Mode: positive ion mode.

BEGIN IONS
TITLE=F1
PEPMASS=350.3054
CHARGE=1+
60.082 54 C3H10N+
72.045 12 C3H6NO+
88.076 13 C4H10NO+
95.086 16 C7H11+
109.102 13 C8H13+
121.102 13 C9H13+
177.164 16 C13H21+ (loss of C9H19NO2)
182.154 13 C11H20NO+ (loss of C11H20O)
252.232 40 C16H30NO+ (loss of C6H10O)
291.232 13 C19H31O2+ (loss of C3H9N)
305.247 68 C20H33O2+ (loss of C2H7N)
306.251 13
332.295 14 C22H38NO+ (loss of H2O)
350.306 100 C22H40NO2+ precursor
END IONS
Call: Composition C22H40NO2+; not identified further. Estimated probability 0.98. It comes off at 342 s.

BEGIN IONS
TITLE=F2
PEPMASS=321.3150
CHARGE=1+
69.071 60 C5H9+
81.070 59 C6H9+
83.086 91 C6H11+
95.086 84 C7H11+
97.102 100 C7H13+
109.101 67 C8H13+
111.117 51 C8H15+
121.101 34 C9H13+
123.117 35 C9H15+ (loss of C13H26O)
135.117 38 C10H15+ (loss of C12H26O)
282.315 31
299.062 51
303.305 33 C22H39+ (loss of H2O)
321.317 56 C22H41O+ precursor
END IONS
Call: Composition C22H41O+; not identified further. This ion alone may not settle the call. Estimated probability 0.97. It comes off at 344 s.

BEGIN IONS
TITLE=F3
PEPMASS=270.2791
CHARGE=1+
57.071 2 C4H9+
69.071 2 C5H9+
71.086 2 C5H11+ (loss of C12H25NO)
74.061 1 C3H8NO+ (loss of C14H28)
81.071 1 C6H9+ (loss of C11H27NO)
83.086 2 C6H11+ (loss of C11H25NO)
88.076 5 C4H10NO+ (loss of C13H26)
95.086 3 C7H11+ (loss of C10H25NO)
97.102 1 C7H13+ (loss of C10H23NO)
102.092 4 C5H12NO+ (loss of C12H24)
109.101 2 C8H13+ (loss of C9H23NO)
116.107 1 C6H14NO+ (loss of C11H22)
158.154 1 C9H20NO+ (loss of C8H16)
270.279 100 C17H36NO+ precursor
END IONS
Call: Level 3: related to the [M+H]+ ion of Palmitamide, CCCCCCCCCCCCCCCC(N)=O, with +CH2 (+14.0157 Da). (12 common, 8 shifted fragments) That gives C17H35NO ([M+H]+). Likely change: one more CH2 (methylated form or homolog). The scaffold is a hypothesis. It comes off at 345 s.

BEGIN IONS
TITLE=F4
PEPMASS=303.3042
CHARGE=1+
81.071 45 C6H9+
83.086 20 C6H11+
93.070 29 C7H9+
95.086 62 C7H11+
97.102 16 C7H13+
107.086 38 C8H11+ (loss of C14H28)
109.102 39 C8H13+ (loss of C14H26)
121.101 81 C9H13+ (loss of C13H26)
123.117 24 C9H15+ (loss of C13H24)
135.117 100 C10H15+ (loss of C12H24)
149.133 63 C11H17+ (loss of C11H22)
163.148 31 C12H19+ (loss of C10H20)
226.894 31
303.305 95 C22H39+ precursor
END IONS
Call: Composition C22H39+; not identified further. Estimated probability 0.98. It comes off at 348 s.
Structure candidates for C22H40O [M+H-H2O]+, most likely first: 0.05 2-ethyl-3-[(2Z,5Z)-octadeca-2,5-dienyl]oxirane, CCCCCCCCCCCCC=CCC=CCC1OC1CC; 0.03 CCC=CCC=CCC=CC(O)CCCCCCCCCCC (in silico); 0.03 2-dodecyl-3-[(2Z,5Z)-octa-2,5-dienyl]oxirane, CCC=CCC=CCC1OC1CCCCCCCCCCCC; 0.89 other

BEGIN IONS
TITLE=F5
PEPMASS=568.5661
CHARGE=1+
88.076 6
89.060 8
102.092 5
133.086 6
283.263 80 C18H35O2+
284.267 8
284.295 100 C18H38NO+
285.298 12
302.305 6 C18H40NO2+
311.294 76 C20H39O2+
312.299 7
312.326 92 C20H42NO+
313.329 12
568.566 70 C36H74NO3+ precursor
END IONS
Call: Composition C36H74NO3+; not identified further. Estimated probability 0.99. It comes off at 354 s.

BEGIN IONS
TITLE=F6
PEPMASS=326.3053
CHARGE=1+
57.071 5
71.086 6
85.102 5 C6H13+
88.076 100 C4H10NO+
95.086 5 C7H11+
98.985 12
233.900 4
261.895 8
296.295 14 C19H38NO+ (loss of CH2O)
326.306 29 C20H40NO2+ precursor
END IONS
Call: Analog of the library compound (CCCCCCCCCCCCCCCC(=O)NCC(C)O); mass difference +12.0000, +C. 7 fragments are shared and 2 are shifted. Ion C20H40NO2+, neutral C20H39NO2. The formula is firmer than the structure. It comes off at 361 s.

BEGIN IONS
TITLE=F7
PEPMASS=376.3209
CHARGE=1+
86.097 100 C5H12N+
278.248 14 C18H32NO+ (loss of C6H10O)
291.232 6 C19H31O2+ (loss of C5H11N)
376.321 17 C24H42NO2+ precursor
END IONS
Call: C24H42NO2+; most likely C24H41NO2 as [M+H]+. No structure assigned. Estimated probability 0.85. It comes off at 363 s.

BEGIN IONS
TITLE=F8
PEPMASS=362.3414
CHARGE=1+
69.071 16 C5H9+
81.070 20 C6H9+
83.086 55 C6H11+
95.086 29 C7H11+
97.102 19 C7H13+
100.112 100 C6H14N+
109.101 23 C8H13+
114.091 10 C6H12NO+
121.101 11 C9H13+
123.117 11 C9H15+
133.101 11 C10H13+
245.226 12 C18H29+ (loss of C6H15NO)
280.264 15 C18H34NO+ (loss of C6H10)
362.342 49 C24H44NO+ precursor
END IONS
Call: C24H44NO+; most likely C24H43NO as [M+H]+. No structure assigned. Estimated probability 0.72. It comes off at 365 s.

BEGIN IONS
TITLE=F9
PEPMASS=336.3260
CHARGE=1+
67.055 25 C5H7+
69.071 47 C5H9+
81.071 68 C6H9+
83.086 70 C6H11+
95.086 100 C7H11+
97.102 68 C7H13+
109.102 82 C8H13+
111.117 35 C8H15+
121.101 36 C9H13+
123.117 52 C9H15+
135.117 41 C10H15+
137.133 26 C10H17+ (loss of C12H25NO)
301.289 32
319.299 52 C22H39O+ (loss of NH3)
END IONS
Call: C22H42NO+; most likely C22H41NO as [M+H]+. No structure assigned. Estimated probability 0.93. It comes off at 366 s.

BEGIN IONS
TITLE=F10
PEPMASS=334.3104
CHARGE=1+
70.066 16 C4H8N+
72.082 94 C4H10N+
81.071 18 C6H9+
83.086 10 C6H11+
95.086 22 C7H11+
97.102 9 C7H13+
98.061 53 C5H8NO+
109.102 21 C8H13+
121.102 10 C9H13+
123.117 14 C9H15+
140.107 9 C8H14NO+ (loss of C14H26)
154.123 11 C9H16NO+ (loss of C13H24)
317.284 11 C22H37O+ (loss of NH3)
334.311 100 C22H40NO+ precursor
END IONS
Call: Composition C22H40NO+; not identified further. Class: Pyrrolidines. Estimated probability 1.00. It comes off at 366 s.

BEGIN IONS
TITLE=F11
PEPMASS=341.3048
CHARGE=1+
57.034 24 C3H5O+
57.071 83 C4H9+
69.071 23 C5H9+
71.086 100 C5H11+
81.070 36 C6H9+
83.086 36 C6H11+
85.102 81 C6H13+
95.086 59 C7H11+
97.102 41 C7H13+
109.102 40 C8H13+
111.117 19 C8H15+
123.117 20 C9H15+
296.295 14
341.305 72 C21H41O3+ precursor
END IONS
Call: Composition C21H41O3+; not identified further. Estimated probability 1.00. It comes off at 371 s.

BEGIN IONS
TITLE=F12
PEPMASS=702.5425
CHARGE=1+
69.071 14 C5H9+
81.071 19 C6H9+
83.086 22 C6H11+
95.086 24 C7H11+
97.102 18 C7H13+
107.086 9 C8H11+
109.102 16 C8H13+
121.101 20 C9H13+
135.117 17 C10H15+
184.074 100 C5H15NO4P+
266.284 21 C18H36N+
339.289 100 C21H39O3+
340.293 16
364.261 20 C18H39NO4P+
END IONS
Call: Composition C39H77NO7P+; not identified further. Class: Glycerophospholipids. Estimated probability 0.99. It comes off at 372 s.

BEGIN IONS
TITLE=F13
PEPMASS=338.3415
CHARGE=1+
57.071 38 C4H9+
69.071 54 C5H9+
71.086 40 C5H11+
81.071 49 C6H9+
83.086 97 C6H11+
85.102 35 C6H13+
95.086 62 C7H11+
97.102 100 C7H13+
109.102 47 C8H13+
111.117 63 C8H15+
114.092 40 C6H12NO+
121.101 46 C9H13+
135.117 58 C10H15+
149.133 45 C11H17+ (loss of C11H27NO)
END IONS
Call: Composition C22H44NO+; not identified further. Class: Fatty Acyls. Estimated probability 0.98. It comes off at 372 s.

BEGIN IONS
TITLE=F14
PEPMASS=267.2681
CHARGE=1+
55.055 10 C4H7+
57.071 74 C4H9+
67.055 27 C5H7+
69.071 26 C5H9+ (loss of C13H26O)
71.086 78 C5H11+ (loss of C13H24O)
81.071 56 C6H9+ (loss of C12H26O)
83.086 36 C6H11+ (loss of C12H24O)
85.102 54 C6H13+ (loss of C12H22O)
95.086 100 C7H11+ (loss of C11H24O)
96.089 6
97.102 37 C7H13+ (loss of C11H22O)
109.102 45 C8H13+ (loss of C10H22O)
111.117 12 C8H15+ (loss of C10H20O)
123.117 17 C9H15+ (loss of C9H20O)
END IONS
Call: Composition C18H35O+; not identified further. Estimated probability 1.00. It comes off at 373 s.
Structure candidates for C18H34O [M+H]+, most likely first: 0.05 octadec-1-yn-3-ol, C#CC(O)CCCCCCCCCCCCCCC; 0.05 octadec-1-en-5-one, C=CCCC(=O)CCCCCCCCCCCCC; 0.04 octadec-17-en-6-one, C=CCCCCCCCCCCC(=O)CCCCC; 0.86 other

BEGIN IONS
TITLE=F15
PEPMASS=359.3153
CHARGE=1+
57.071 75 C4H9+
67.055 13 C5H7+
69.071 17 C5H9+
71.086 100 C5H11+
81.071 45 C6H9+
83.086 38 C6H11+
85.102 78 C6H13+
95.086 91 C7H11+
97.102 45 C7H13+
109.102 56 C8H13+
111.117 23 C8H15+
123.117 23 C9H15+
297.299 23
341.305 36 C21H41O3+ (loss of H2O)
END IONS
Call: C21H42O4, seen as [M+H]+: MG 18:0. (monoacylglycerol). It comes off at 373 s.

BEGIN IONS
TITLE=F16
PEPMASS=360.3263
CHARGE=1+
71.086 5 C5H11+
85.102 4 C6H13+
105.070 70 C8H9+
106.074 4
122.097 100 C8H12N+
123.100 6
360.326 27 C24H42NO+ precursor
END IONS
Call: Composition C24H42NO+; not identified further. Class: Fatty Acyls. Estimated probability 1.00. It comes off at 377 s.

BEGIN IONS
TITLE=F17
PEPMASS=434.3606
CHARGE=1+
81.071 6 C6H9+
95.086 6 C7H11+
251.047 5
388.317 40
388.356 100 C24H47NNaO+ (loss of CH2O2)
389.321 7
389.363 23
434.363 17 C25H49NNaO3+ precursor
END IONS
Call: Composition C25H49NNaO3+; not identified further. This ion alone may not settle the call. Estimated probability 0.96. It comes off at 381 s.

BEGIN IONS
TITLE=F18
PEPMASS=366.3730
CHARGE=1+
57.071 48 C4H9+
69.071 52 C5H9+
71.086 44 C5H11+
81.071 54 C6H9+
83.086 93 C6H11+
85.102 35 C6H13+
95.086 68 C7H11+
97.102 100 C7H13+
109.102 52 C8H13+
111.117 57 C8H15+
114.092 38 C6H12NO+
121.101 37 C9H13+
135.117 55 C10H15+
149.133 42 C11H17+
END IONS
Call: Composition C24H48NO+; not identified further. Class: Fatty Acyls. Estimated probability 1.00. It comes off at 382 s.

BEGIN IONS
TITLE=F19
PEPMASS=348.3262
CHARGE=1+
69.071 8 C5H9+
81.070 6 C6H9+
83.086 6 C6H11+
84.081 12 C5H10N+
86.097 100 C5H12N+
95.086 8 C7H11+
97.102 5 C7H13+
109.102 6 C8H13+
112.076 40 C6H10NO+
154.123 10 C9H16NO+ (loss of C14H26)
168.138 7 C10H18NO+ (loss of C13H24)
182.154 7 C11H20NO+ (loss of C12H22)
196.170 7 C12H22NO+ (loss of C11H20)
348.326 98 C23H42NO+ precursor
END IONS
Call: Composition C23H42NO+; not identified further. Class: Piperidines. Estimated probability 1.00. It comes off at 389 s.

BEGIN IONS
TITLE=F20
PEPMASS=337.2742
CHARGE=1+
69.071 50 C5H9+
71.086 38 C5H11+
81.071 43 C6H9+
83.086 86 C6H11+
95.086 54 C7H11+
97.102 100 C7H13+
109.102 43 C8H13+
111.117 56 C8H15+
114.092 38
121.101 42 C9H13+
135.117 56 C10H15+
149.133 42 C11H17+ (loss of C10H20O3)
256.264 84
303.305 36
END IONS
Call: Composition C21H37O3+; not identified further. Estimated probability 0.95. It comes off at 393 s.

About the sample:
Species: Mus musculus
MS platform: Q Exactive Plus
Strain: Neuro-2a
Material: cells
Treatment: acetamiprid
Title: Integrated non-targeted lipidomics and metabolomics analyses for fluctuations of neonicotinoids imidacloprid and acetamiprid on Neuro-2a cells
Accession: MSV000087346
